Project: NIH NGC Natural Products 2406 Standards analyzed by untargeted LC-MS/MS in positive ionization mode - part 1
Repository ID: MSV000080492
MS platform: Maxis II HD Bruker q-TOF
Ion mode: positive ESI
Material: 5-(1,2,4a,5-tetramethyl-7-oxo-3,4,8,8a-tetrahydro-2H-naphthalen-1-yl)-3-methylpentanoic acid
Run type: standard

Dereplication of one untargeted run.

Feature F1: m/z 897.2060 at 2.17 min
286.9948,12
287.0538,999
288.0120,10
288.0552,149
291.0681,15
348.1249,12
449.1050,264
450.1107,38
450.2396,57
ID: Ion formula C42H41O22+; adduct and structure open. Class: Flavonoids.
Candidates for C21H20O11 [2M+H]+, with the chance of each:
  30% Luteolin-7-glucoside, O=c1cc(-c2ccc(O)c(O)c2)oc2cc(OC3OC(CO)C(O)C(O)C3O)cc(O)c12
  6% Luteolin-4'-O-glucoside, O=c1cc(-c2ccc(OC3OC(CO)C(O)C(O)C3O)c(O)c2)oc2cc(O)cc(O)c12
  4% kaempferol-7-O-hexoside, O=c1c(O)c(-c2ccc(O)cc2)oc2cc(OC3OC(CO)C(O)C(O)C3O)cc(O)c12
  4% Plantaginin, O=c1cc(-c2ccc(O)cc2)oc2cc(OC3OC(CO)C(O)C(O)C3O)c(O)c(O)c12
  56% something else
Annotated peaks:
  287.0538 C15H11O6+

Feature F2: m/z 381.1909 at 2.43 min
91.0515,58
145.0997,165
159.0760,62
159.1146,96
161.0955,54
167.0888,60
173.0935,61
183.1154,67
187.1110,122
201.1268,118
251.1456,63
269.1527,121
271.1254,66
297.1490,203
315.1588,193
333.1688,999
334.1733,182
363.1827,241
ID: Ion formula C20H29O7+; adduct and structure open.
Annotated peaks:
  145.0997 C11H13+
  161.0955 C11H13O+
  183.1154 C14H15+
  187.1110 C13H15O+
  201.1268 C14H17O+
  251.1456 C18H19O+
  269.1527 C18H21O2+
  297.1490 C19H21O3+ (CH8O4 lost)
  315.1588 C19H23O4+ (CH6O3 lost)
  333.1688 C19H25O5+ (CH4O2 lost)
  363.1827 C20H27O6+ (H2O lost)

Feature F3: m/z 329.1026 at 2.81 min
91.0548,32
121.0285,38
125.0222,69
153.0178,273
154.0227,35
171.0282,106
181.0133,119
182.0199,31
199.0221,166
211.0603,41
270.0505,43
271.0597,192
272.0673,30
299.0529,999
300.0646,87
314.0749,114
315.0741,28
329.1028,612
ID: Ion C18H17O6+, likely [M+H]+ of C18H16O6; structure open.
Candidates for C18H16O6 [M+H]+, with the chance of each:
  20% COc1cc(OC)c2c(=O)cc(-c3ccc(O)cc3)oc2c1OC (in silico)
  3% 2-(4-hydroxyphenyl)-6,7,8-trimethoxychromen-4-one, COc1cc2c(=O)cc(-c3ccc(O)cc3)oc2c(OC)c1OC
  77% something else
Annotated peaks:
  125.0222 C6H5O3+
  153.0178 C7H5O4+
  171.0282 C7H7O5+
  181.0133 C8H5O5+
  199.0221 C8H7O6+
  211.0603 C10H11O5+
  271.0597 C15H11O5+ (C3H6O lost)
  299.0529 C16H11O6+ (C2H6 lost)
  329.1028 precursor

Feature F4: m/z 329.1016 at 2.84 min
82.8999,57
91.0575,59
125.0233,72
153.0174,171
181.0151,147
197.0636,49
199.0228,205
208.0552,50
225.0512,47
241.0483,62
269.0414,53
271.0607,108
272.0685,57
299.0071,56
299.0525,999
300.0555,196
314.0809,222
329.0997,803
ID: Ion C18H17O6+, likely [M+H]+ of C18H16O6; structure open. Class: Flavonoids.
Candidates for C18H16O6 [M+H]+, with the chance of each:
  20% COc1cc(OC)c2c(=O)cc(-c3ccc(O)cc3)oc2c1OC (in silico)
  3% 2-(4-hydroxyphenyl)-6,7,8-trimethoxychromen-4-one, COc1cc2c(=O)cc(-c3ccc(O)cc3)oc2c(OC)c1OC
  77% something else
Annotated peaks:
  125.0233 C6H5O3+
  153.0174 C7H5O4+
  181.0151 C8H5O5+
  199.0228 C8H7O6+
  241.0483 C14H9O4+ (C4H8O2 lost)
  269.0414 C15H9O5+ (C3H8O lost)
  271.0607 C15H11O5+ (C3H6O lost)
  299.0525 C16H11O6+ (C2H6 lost)
  329.0997 precursor

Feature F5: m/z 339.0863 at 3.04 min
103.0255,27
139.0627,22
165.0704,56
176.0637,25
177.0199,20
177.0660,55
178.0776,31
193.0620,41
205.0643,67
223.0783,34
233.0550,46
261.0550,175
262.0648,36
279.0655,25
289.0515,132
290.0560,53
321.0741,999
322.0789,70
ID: Ion formula C19H15O6+; adduct and structure open.
Annotated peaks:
  165.0704 C13H9+
  205.0643 C15H9O+
  261.0550 C17H9O3+ (C2H6O3 lost)
  321.0741 C19H13O5+ (H2O lost)

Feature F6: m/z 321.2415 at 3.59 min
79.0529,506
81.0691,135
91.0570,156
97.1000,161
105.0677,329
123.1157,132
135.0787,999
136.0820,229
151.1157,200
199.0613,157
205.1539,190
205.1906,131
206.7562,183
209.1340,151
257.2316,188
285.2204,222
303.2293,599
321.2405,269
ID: Ion formula C20H33O3+; adduct and structure open.
Annotated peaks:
  79.0529 C6H7+
  81.0691 C6H9+
  97.1000 C7H13+
  123.1157 C9H15+
  135.0787 C9H11O+
  285.2204 C20H29O+ (2 H2O lost)
  303.2293 C20H31O2+ (H2O lost)
  321.2405 precursor

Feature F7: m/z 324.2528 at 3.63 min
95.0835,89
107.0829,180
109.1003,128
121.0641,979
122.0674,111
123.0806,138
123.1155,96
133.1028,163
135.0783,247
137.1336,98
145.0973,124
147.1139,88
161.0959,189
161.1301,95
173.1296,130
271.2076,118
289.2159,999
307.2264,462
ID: Ion formula C19H34NO3+; adduct and structure open.
Candidates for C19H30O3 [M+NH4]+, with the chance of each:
  26% Oxandrolone, CC12COC(=O)CC1CCC1C2CCC2(C)C1CCC2(C)O
  74% something else
Annotated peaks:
  109.1003 C8H13+
  121.0641 C8H9O+
  123.0806 C8H11O+
  123.1155 C9H15+
  133.1028 C10H13+
  137.1336 C10H17+
  161.0959 C11H13O+
  271.2076 C19H27O+ (2 H2O + NH3 lost)
  289.2159 C19H29O2+ (H2O + NH3 lost)
  307.2264 C19H31O3+ (NH3 lost)

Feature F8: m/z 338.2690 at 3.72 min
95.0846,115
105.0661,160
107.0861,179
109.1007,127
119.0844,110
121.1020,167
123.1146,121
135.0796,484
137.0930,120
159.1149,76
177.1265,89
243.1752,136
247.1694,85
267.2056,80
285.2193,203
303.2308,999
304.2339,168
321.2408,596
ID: CC1=CC(=O)CC2C1(C)CCC(C)C2(C)CCC(C)CC(=O)O; C20H32O3, [M+NH4]+. No standard was run.
Candidates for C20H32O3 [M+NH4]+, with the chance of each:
  100% CC1=CC(=O)CC2C1(C)CCC(C)C2(C)CCC(C)CC(=O)O
  0% something else
Annotated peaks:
  95.0846 C7H11+
  107.0861 C8H11+
  109.1007 C8H13+
  119.0844 C9H11+
  121.1020 C9H13+
  135.0796 C9H11O+
  177.1265 C12H17O+
  243.1752 C17H23O+ (C3H13NO2 lost)
  285.2193 C20H29O+ (2 H2O + NH3 lost)
  303.2308 C20H31O2+ (H2O + NH3 lost)
  321.2408 C20H33O3+ (NH3 lost)

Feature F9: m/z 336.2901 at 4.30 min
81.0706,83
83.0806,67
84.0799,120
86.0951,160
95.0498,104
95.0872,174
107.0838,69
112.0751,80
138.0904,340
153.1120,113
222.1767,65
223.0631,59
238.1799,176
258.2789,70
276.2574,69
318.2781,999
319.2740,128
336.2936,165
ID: Ion formula C21H38NO2+; adduct and structure open.
Annotated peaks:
  81.0706 C6H9+
  84.0799 C5H10N+
  86.0951 C5H12N+
  95.0498 C6H7O+
  95.0872 C7H11+
  107.0838 C8H11+
  112.0751 C6H10NO+
  138.0904 C8H12NO+
  238.1799 C14H24NO2+ (C7H14 lost)
  318.2781 C21H36NO+ (H2O lost)
  336.2936 precursor
